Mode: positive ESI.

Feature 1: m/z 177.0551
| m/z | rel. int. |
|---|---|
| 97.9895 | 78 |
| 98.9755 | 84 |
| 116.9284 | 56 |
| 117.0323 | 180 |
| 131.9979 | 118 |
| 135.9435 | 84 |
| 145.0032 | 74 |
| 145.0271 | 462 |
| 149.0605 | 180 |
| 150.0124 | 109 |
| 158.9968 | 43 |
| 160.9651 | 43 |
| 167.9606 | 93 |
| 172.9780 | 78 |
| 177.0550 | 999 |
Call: Likely formula C10H8O3 ([M+H]+, ion C10H9O3+). tR 98 s.
Fragment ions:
  177.0550 precursor
  149.0605 C9H9O2+ (loss of CO)
  145.0271 C9H5O2+ (loss of CH4O)
  117.0323 C8H5O+ (loss of C2H4O2)

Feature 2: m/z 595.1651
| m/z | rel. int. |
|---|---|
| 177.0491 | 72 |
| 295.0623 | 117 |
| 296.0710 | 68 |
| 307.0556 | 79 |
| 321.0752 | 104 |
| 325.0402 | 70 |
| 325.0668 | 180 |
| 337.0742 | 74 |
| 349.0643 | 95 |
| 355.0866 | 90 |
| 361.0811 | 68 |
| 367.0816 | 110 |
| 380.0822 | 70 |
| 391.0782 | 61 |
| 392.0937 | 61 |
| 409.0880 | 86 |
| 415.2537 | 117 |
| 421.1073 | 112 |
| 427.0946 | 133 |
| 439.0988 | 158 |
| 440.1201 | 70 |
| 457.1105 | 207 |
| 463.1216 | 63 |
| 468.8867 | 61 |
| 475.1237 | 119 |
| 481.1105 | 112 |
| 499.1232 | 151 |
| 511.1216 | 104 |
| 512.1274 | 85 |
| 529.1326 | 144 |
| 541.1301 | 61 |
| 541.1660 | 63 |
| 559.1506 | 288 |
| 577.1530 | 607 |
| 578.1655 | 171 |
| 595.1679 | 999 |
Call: Composition C27H31O15+; not identified further. tR 109 s.
Fragment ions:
  595.1679 precursor
  577.1530 C27H29O14+ (loss of H2O)
  541.1301 C27H25O12+ (loss of 3 H2O)
  529.1326 C26H25O12+ (loss of CH6O3)
  511.1216 C26H23O11+ (loss of CH8O4)
  499.1232 C25H23O11+ (loss of C2H8O4)
  481.1105 C25H21O10+ (loss of C2H10O5)
  475.1237 C23H23O11+ (loss of C4H8O4)
  463.1216 C22H23O11+ (loss of C5H8O4)
  457.1105 C23H21O10+ (loss of C4H10O5)
  367.0816 C20H15O7+
  355.0866 C12H19O12+
  337.0742 C12H17O11+
  325.0402 C10H13O12+
  321.0752 C19H13O5+

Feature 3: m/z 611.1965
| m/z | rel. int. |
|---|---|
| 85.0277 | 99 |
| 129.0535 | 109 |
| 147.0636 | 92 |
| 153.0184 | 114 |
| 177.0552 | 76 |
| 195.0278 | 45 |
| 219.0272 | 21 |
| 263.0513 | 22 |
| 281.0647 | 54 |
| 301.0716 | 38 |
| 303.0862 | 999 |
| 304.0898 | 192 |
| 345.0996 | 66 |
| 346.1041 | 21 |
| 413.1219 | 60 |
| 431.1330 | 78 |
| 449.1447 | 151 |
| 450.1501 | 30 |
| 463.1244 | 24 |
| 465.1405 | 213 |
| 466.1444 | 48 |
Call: [M+H]+ of Hesperidin (C28H34O15); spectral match. COc1ccc(C2CC(=O)c3c(O)cc(OC4OC(COC5OC(C)C(O)C(O)C5O)C(O)C(O)C4O)cc3O2)cc1O Alternative with the same formula: 7-[(2-O-alpha-L-Rhamnopyranosyl-beta-D-glucopyranosyl)oxy]-4',5-dihydroxy-3'-methoxyflavanone (COc1cc(C2CC(=O)c3c(O)cc(OC4OC(CO)C(O)C(O)C4OC4OC(C)C(O)C(O)C4O)cc3O2)ccc1O). tR 165 s.
Fragment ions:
  465.1405 C22H25O11+ (loss of C6H10O4)
  449.1447 C22H25O10+ (loss of C6H10O5)
  431.1330 C22H23O9+ (loss of C6H12O6)
  413.1219 C22H21O8+ (loss of C6H14O7)
  345.0996 C11H21O12+
  303.0862 C16H15O6+
  219.0272 C11H7O5+
  195.0278 C9H7O5+
  177.0552 C10H9O3+
  153.0184 C7H5O4+
  147.0636 C6H11O4+
  129.0535 C6H9O3+
  85.0277 C4H5O2+

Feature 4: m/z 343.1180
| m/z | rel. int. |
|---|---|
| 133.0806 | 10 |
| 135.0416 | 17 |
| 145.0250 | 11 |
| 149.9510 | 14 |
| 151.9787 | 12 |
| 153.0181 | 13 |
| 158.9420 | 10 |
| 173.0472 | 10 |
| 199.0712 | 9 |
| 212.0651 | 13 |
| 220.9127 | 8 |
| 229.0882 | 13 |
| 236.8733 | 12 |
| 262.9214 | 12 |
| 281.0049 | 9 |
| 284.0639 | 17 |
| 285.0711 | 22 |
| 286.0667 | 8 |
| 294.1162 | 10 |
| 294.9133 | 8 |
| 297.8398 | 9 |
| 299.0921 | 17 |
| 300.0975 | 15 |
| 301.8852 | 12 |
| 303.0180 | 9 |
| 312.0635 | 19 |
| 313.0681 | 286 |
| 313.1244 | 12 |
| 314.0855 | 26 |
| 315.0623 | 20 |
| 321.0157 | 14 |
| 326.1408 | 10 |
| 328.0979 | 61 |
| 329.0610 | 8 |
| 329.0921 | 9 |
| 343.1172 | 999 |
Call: Likely formula C19H18O6 ([M+H]+, ion C19H19O6+). tR 293 s.
Fragment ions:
  343.1172 precursor
  313.0681 C17H13O6+ (loss of C2H6)
  299.0921 C17H15O5+ (loss of C2H4O)
  153.0181 C7H5O4+ (loss of C12H14O2)

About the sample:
Species: Citrus sinensis
Mass spectrometer: maXis 4G
Run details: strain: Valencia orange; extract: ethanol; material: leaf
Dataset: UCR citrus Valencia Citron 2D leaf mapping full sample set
